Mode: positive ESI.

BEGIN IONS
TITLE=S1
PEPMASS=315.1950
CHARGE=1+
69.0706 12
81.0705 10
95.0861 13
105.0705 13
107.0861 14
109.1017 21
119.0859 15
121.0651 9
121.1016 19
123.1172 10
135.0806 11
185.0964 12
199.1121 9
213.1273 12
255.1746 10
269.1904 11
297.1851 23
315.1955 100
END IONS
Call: The ion is C20H27O3+.
Peak formulas, by exact mass: 315.1955 precursor; 297.1851 C20H25O2+ (H2O lost); 269.1904 C19H25O+ (CH2O2 lost); 255.1746 C18H23O+ (C2H4O2 lost); 213.1273 C15H17O+ (C5H10O2 lost); 199.1121 C14H15O+ (C6H12O2 lost); 185.0964 C13H13O+ (C7H14O2 lost); 135.0806 C9H11O+ (C11H16O2 lost); 123.1172 C9H15+ (C11H12O3 lost); 121.1016 C9H13+ (C11H14O3 lost); 121.0651 C8H9O+ (C12H18O2 lost); 119.0859 C9H11+ (C11H16O3 lost); 109.1017 C8H13+; 107.0861 C8H11+; 105.0705 C8H9+; 95.0861 C7H11+; 81.0705 C6H9+; 69.0706 C5H9+

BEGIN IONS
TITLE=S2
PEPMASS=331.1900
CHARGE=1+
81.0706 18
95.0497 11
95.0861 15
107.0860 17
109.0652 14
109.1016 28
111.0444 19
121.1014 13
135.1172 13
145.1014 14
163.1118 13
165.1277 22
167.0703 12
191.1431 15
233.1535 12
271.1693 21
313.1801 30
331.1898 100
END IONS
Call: The ion is C20H27O4+.
Peak formulas, by exact mass: 331.1898 precursor; 313.1801 C20H25O3+ (H2O lost); 271.1693 C18H23O2+ (C2H4O2 lost); 233.1535 C15H21O2+ (C5H6O2 lost); 191.1431 C13H19O+ (C7H8O3 lost); 167.0703 C9H11O3+ (C11H16O lost); 165.1277 C11H17O+ (C9H10O3 lost); 163.1118 C11H15O+ (C9H12O3 lost); 145.1014 C11H13+ (C9H14O4 lost); 135.1172 C10H15+ (C10H12O4 lost); 121.1014 C9H13+; 111.0444 C6H7O2+; 109.1016 C8H13+; 109.0652 C7H9O+; 107.0860 C8H11+; 95.0861 C7H11+; 95.0497 C6H7O+; 81.0706 C6H9+

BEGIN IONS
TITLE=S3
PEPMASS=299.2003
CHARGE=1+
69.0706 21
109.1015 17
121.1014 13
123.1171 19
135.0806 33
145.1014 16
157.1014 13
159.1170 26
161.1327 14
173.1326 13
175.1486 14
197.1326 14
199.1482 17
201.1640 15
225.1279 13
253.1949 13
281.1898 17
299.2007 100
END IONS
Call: The ion is C20H27O2+.
Peak formulas, by exact mass: 299.2007 precursor; 253.1949 C19H25+ (CH2O2 lost); 225.1279 C16H17O+ (C4H10O lost); 201.1640 C15H21+ (C5H6O2 lost); 199.1482 C15H19+ (C5H8O2 lost); 197.1326 C15H17+ (C5H10O2 lost); 175.1486 C13H19+ (C7H8O2 lost); 173.1326 C13H17+ (C7H10O2 lost); 161.1327 C12H17+ (C8H10O2 lost); 159.1170 C12H15+ (C8H12O2 lost); 157.1014 C12H13+ (C8H14O2 lost); 145.1014 C11H13+ (C9H14O2 lost); 135.0806 C9H11O+ (C11H16O lost); 123.1171 C9H15+ (C11H12O2 lost); 121.1014 C9H13+ (C11H14O2 lost); 109.1015 C8H13+ (C12H14O2 lost); 69.0706 C5H9+

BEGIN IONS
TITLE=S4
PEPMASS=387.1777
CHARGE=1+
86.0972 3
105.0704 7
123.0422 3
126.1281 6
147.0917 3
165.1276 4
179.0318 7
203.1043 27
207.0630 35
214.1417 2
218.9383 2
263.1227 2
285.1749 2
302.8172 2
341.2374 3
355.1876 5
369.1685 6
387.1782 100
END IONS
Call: The ion is C20H28NaO6+.
Peak formulas, by exact mass: 387.1782 precursor; 369.1685 C20H26NaO5+ (H2O lost); 207.0630 C9H12NaO4+ (C11H16O2 lost); 203.1043 C11H16NaO2+ (C9H12O4 lost); 179.0318 C7H8NaO4+; 165.1276 C11H17O+; 123.0422 C5H8NaO2+; 105.0704 C8H9+

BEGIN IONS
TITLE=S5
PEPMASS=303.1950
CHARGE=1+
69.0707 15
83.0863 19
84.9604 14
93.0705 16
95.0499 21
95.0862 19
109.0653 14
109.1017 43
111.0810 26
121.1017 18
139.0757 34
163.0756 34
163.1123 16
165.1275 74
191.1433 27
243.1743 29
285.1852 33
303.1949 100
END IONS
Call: The ion is C19H27O3+.
Peak formulas, by exact mass: 303.1949 precursor; 285.1852 C19H25O2+ (H2O lost); 243.1743 C17H23O+ (C2H4O2 lost); 191.1433 C13H19O+ (C6H8O2 lost); 165.1275 C11H17O+ (C8H10O2 lost); 163.1123 C11H15O+ (C8H12O2 lost); 163.0756 C10H11O2+ (C9H16O lost); 139.0757 C8H11O2+ (C11H16O lost); 121.1017 C9H13+ (C10H14O3 lost); 111.0810 C7H11O+ (C12H16O2 lost); 109.1017 C8H13+ (C11H14O3 lost); 109.0653 C7H9O+ (C12H18O2 lost); 95.0862 C7H11+; 95.0499 C6H7O+; 93.0705 C7H9+; 83.0863 C6H11+; 69.0707 C5H9+

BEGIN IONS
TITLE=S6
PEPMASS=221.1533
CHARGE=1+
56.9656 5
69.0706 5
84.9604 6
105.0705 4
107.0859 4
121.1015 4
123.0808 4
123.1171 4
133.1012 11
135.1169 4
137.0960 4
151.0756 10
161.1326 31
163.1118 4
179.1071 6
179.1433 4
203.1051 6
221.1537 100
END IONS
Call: The ion is C14H21O2+.
Peak formulas, by exact mass: 221.1537 precursor; 179.1433 C12H19O+ (C2H2O lost); 179.1071 C11H15O2+ (C3H6 lost); 163.1118 C11H15O+ (C3H6O lost); 161.1326 C12H17+ (C2H4O2 lost); 151.0756 C9H11O2+ (C5H10 lost); 137.0960 C9H13O+ (C5H8O lost); 135.1169 C10H15+ (C4H6O2 lost); 133.1012 C10H13+ (C4H8O2 lost); 123.1171 C9H15+ (C5H6O2 lost); 123.0808 C8H11O+ (C6H10O lost); 121.1015 C9H13+ (C5H8O2 lost); 107.0859 C8H11+ (C6H10O2 lost); 105.0705 C8H9+ (C6H12O2 lost); 69.0706 C5H9+ (C9H12O2 lost)

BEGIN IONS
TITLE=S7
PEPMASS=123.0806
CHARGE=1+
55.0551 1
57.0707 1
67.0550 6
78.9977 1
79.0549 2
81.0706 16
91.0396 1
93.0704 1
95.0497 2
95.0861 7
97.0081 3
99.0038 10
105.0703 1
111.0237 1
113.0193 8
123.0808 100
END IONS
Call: The ion is C8H11O+.
Peak formulas, by exact mass: 123.0808 precursor; 105.0703 C8H9+ (H2O lost); 95.0861 C7H11+ (CO lost); 95.0497 C6H7O+ (C2H4 lost); 93.0704 C7H9+ (CH2O lost); 81.0706 C6H9+ (C2H2O lost); 79.0549 C6H7+ (C2H4O lost); 67.0550 C5H7+ (C3H4O lost); 57.0707 C4H9+ (C4H2O lost); 55.0551 C4H7+ (C4H4O lost)

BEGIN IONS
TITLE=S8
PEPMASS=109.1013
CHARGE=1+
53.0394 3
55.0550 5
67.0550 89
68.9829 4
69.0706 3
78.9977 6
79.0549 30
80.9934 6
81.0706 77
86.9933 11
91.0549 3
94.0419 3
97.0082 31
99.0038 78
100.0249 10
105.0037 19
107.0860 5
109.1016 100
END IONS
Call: The ion is C8H13+.
Peak formulas, by exact mass: 109.1016 precursor; 81.0706 C6H9+ (C2H4 lost); 79.0549 C6H7+ (C2H6 lost); 67.0550 C5H7+ (C3H6 lost); 55.0550 C4H7+ (C4H6 lost)

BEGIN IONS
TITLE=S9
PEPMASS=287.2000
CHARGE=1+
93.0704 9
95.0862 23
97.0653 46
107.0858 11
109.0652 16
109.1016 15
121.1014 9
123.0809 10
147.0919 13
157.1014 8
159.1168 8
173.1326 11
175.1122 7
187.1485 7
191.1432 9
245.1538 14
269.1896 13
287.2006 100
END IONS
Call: The ion is C19H27O2+. Likely class: Steroids and steroid derivatives.
Peak formulas, by exact mass: 287.2006 precursor; 245.1538 C16H21O2+ (C3H6 lost); 191.1432 C13H19O+ (C6H8O lost); 187.1485 C14H19+ (C5H8O2 lost); 175.1122 C12H15O+ (C7H12O lost); 173.1326 C13H17+ (C6H10O2 lost); 159.1168 C12H15+ (C7H12O2 lost); 157.1014 C12H13+ (C7H14O2 lost); 123.0809 C8H11O+ (C11H16O lost); 121.1014 C9H13+ (C10H14O2 lost); 109.1016 C8H13+ (C11H14O2 lost); 109.0652 C7H9O+ (C12H18O lost); 107.0858 C8H11+ (C11H16O2 lost); 97.0653 C6H9O+ (C13H18O lost); 95.0862 C7H11+ (C12H16O2 lost); 93.0704 C7H9+ (C12H18O2 lost)
Chance of each structure for C19H26O2 [M+H]+: CC12CCCC1C1C(=O)C=C3CC(=O)CCC3(C)C1CC2 0.18; CC12CCC3C(CC=C4CC(O)=CCC43C)C1CCC2=O 0.16; CC1CC2=CC(=O)CCC2C2CCC3(C)C(=O)CCC3C12 0.07; CC12CCC3C(CCC4=CCCC(=O)C43C)C1CCC2=O 0.04; something else 0.55

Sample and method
Instrument: Q Exactive
Study design: Chemical standards on a plate were run to build reference MS/MS spectra for a GNPS library using the MSMS-Chooser workflow. These are re-run samples from plate 2 after an instrument repair. There is no biological comparison.
Preparation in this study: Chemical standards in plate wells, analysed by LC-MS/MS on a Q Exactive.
Run details: method: Q Exactive, re-run after instrument repair; material: chemical standards (plate 2); run type: standard
Title: MSMS-Chooser - GNPS00002 CORRECT
Repository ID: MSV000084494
